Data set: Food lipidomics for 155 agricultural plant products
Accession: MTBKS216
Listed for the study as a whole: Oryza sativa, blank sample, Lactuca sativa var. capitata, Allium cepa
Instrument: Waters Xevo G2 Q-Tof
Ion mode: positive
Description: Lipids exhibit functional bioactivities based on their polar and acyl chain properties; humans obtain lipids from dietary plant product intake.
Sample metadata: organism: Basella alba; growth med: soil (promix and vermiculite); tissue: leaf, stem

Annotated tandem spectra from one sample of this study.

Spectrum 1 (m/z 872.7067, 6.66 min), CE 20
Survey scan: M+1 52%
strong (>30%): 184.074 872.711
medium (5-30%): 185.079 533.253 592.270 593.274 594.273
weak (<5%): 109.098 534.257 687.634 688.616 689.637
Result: Lipid: PC 42:1 (C50H98NO8P, [M+H]+). Only the total of carbons and double bonds is known.

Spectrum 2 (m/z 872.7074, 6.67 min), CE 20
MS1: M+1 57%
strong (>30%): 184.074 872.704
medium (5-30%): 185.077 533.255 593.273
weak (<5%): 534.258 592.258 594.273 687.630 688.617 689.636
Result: Lipid: PC 42:1 (C50H98NO8P, [M+H]+).
Annotated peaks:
  184.074 C5H15NO4P+
  687.630 C45H83O4+ (loss of C5H16NO4P)
  872.704 precursor

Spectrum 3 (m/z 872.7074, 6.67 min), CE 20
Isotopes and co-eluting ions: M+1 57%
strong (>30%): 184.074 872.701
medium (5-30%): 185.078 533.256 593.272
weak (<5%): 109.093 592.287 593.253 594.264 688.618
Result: Level 3: PC 42:1 | C50H98NO8P | [M+H]+.
Annotated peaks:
  184.074 C5H15NO4P+
  872.701 precursor

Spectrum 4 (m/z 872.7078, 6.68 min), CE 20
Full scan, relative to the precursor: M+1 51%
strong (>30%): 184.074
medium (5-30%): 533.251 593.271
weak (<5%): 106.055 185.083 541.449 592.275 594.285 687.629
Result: Fragments are those of a phosphatidylcholine. Mass fits PC 42:1, C50H98NO8P, as [M+H]+.
Annotated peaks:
  184.074 C5H15NO4P+

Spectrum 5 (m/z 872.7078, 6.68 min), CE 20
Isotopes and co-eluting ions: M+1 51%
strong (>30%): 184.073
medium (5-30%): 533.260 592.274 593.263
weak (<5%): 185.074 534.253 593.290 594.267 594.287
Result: Fragments are those of a phosphatidylcholine. Mass fits PC 42:1, C50H98NO8P, as [M+H]+.
Annotated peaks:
  184.073 C5H15NO4P+

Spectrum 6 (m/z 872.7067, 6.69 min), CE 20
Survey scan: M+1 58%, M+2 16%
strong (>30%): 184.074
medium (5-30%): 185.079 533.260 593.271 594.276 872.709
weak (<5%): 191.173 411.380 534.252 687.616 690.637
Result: Fragments are those of a phosphatidylcholine. Mass fits PC 42:1, C50H98NO8P, as [M+H]+.
Annotated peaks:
  184.074 C5H15NO4P+
  690.637 C44H84NO4+ (loss of C6H15O4P)
  872.709 precursor

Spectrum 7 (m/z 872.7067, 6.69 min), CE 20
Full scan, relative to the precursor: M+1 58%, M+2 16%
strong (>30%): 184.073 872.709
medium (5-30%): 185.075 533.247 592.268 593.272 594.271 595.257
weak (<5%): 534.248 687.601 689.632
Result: Lipid: PC 42:1 (C50H98NO8P, [M+H]+). Sum composition; the individual chains are not resolved.
Annotated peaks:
  184.073 C5H15NO4P+
  872.709 precursor

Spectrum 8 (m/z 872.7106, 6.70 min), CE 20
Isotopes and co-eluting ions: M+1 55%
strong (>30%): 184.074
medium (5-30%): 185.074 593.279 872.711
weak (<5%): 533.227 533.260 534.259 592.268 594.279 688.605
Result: Level 3: PC 42:1 | C50H98NO8P | [M+H]+.
Annotated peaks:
  184.074 C5H15NO4P+
  872.711 precursor

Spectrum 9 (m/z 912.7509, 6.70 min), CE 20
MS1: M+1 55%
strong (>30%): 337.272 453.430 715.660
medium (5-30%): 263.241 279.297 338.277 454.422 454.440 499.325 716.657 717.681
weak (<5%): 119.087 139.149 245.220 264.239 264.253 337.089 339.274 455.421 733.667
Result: The ion is best explained as C53H102NO10+.
Annotated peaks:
  337.272 C21H37O3+
  453.430 C29H57O3+
  454.440 C32H56N+
  499.325 C27H47O8+
  715.660 C47H87O4+ (loss of C6H15NO6)
  716.657 C46H86NO4+ (loss of C7H16O6)
  717.681 C47H89O4+ (loss of C6H13NO6)

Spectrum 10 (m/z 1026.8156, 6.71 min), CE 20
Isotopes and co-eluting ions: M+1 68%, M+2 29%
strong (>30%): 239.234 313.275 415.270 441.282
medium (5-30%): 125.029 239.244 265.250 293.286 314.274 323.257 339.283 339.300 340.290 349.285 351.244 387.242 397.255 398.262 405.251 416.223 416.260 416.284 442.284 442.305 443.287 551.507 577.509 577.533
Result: Not annotated.

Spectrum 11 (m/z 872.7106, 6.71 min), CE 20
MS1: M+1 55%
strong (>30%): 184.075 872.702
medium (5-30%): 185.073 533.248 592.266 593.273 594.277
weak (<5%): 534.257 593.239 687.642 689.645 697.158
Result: phosphatidylcholine; PC 42:1; C50H98NO8P; [M+H]+.

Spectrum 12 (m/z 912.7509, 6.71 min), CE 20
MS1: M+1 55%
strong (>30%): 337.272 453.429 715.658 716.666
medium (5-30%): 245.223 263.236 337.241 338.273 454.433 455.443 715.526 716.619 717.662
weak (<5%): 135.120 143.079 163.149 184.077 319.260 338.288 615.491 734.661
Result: Level 4: C53H102NO10+.
Annotated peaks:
  263.236 C18H31O+
  337.272 C21H37O3+
  453.429 C29H57O3+
  455.443 C29H59O3+
  715.658 C47H87O4+ (loss of C6H15NO6)
  716.666 C50H86NO+ (loss of C3H16O9)
  717.662 C43H89O7+ (loss of C10H13NO3)

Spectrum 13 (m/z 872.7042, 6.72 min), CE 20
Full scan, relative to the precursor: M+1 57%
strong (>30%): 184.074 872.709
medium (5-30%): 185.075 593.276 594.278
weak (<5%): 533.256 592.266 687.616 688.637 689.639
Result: PC 42:1, C50H98NO8P, [M+H]+; phosphatidylcholine by its class-specific fragments.
Annotated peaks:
  184.074 C5H15NO4P+
  872.709 precursor

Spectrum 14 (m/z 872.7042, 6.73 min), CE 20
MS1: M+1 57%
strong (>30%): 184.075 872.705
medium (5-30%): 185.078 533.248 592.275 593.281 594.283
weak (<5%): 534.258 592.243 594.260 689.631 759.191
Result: phosphatidylcholine; PC 42:1; C50H98NO8P; [M+H]+.

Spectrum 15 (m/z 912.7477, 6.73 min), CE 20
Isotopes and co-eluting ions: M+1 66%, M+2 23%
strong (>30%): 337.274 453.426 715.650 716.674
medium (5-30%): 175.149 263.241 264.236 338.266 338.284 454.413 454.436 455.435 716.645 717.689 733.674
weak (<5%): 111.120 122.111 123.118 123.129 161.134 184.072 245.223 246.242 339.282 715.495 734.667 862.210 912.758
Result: Formula only (level 4): ion C53H102NO10+; adduct uncertain.
Annotated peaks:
  175.149 C13H19+
  337.274 C21H37O3+
  338.284 C24H36N+
  715.650 C43H87O7+ (loss of C10H15NO3)
  717.689 C51H89O+ (loss of C2H13NO9)
  733.674 C47H89O5+ (loss of C6H13NO5)
  912.758 precursor

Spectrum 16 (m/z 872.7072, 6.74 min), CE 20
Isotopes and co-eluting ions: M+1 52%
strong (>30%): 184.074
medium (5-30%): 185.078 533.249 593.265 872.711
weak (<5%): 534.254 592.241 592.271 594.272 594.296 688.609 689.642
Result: [M+H]+ of PC 42:1, C50H98NO8P (rule-based lipid annotation). Sum composition; the individual chains are not resolved.
Annotated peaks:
  184.074 C5H15NO4P+
  872.711 precursor

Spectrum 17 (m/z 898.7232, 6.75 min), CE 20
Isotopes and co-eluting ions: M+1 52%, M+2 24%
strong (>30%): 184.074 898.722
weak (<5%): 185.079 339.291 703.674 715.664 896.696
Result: Lipid: PC 44:2 (C52H100NO8P, [M+H]+).
Annotated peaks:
  184.074 C5H15NO4P+
  715.664 C47H87O4+ (loss of C5H14NO4P)
  898.722 precursor

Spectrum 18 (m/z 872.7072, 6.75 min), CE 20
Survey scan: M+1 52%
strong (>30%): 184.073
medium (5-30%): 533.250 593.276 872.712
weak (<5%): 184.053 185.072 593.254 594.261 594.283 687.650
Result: Fragments are those of a phosphatidylcholine. Mass fits PC 42:1, C50H98NO8P, as [M+H]+.
Annotated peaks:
  184.073 C5H15NO4P+
  872.712 precursor

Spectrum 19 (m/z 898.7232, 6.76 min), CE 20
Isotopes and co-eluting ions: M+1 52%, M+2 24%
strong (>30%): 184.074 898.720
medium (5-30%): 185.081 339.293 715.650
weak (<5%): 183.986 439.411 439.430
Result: [M+H]+ of PC 44:2, C52H100NO8P (rule-based lipid annotation).
Annotated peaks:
  184.074 C5H15NO4P+
  185.081 C9H13O4+
  898.720 precursor

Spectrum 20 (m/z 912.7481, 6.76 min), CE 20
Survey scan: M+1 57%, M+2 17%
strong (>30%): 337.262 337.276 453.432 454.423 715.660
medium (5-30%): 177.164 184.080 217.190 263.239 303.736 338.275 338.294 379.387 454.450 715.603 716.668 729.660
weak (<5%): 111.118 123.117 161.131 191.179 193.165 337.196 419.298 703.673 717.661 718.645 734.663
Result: Level 4: C53H102NO10+.
Annotated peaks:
  123.117 C9H15+
  177.164 C13H21+
  263.239 C18H31O+
  337.196 C26H25+
  419.298 C22H43O7+
  453.432 C29H57O3+
  454.423 C28H56NO3+
  715.603 C42H83O8+ (loss of C11H19NO2)
  715.660 C47H87O4+ (loss of C6H15NO6)
  716.668 C50H86NO+ (loss of C3H16O9)
  717.661 C43H89O7+ (loss of C10H13NO3)
  729.660 C44H89O7+ (loss of C9H13NO3)
  734.663 C46H88NO5+ (loss of C7H14O5)
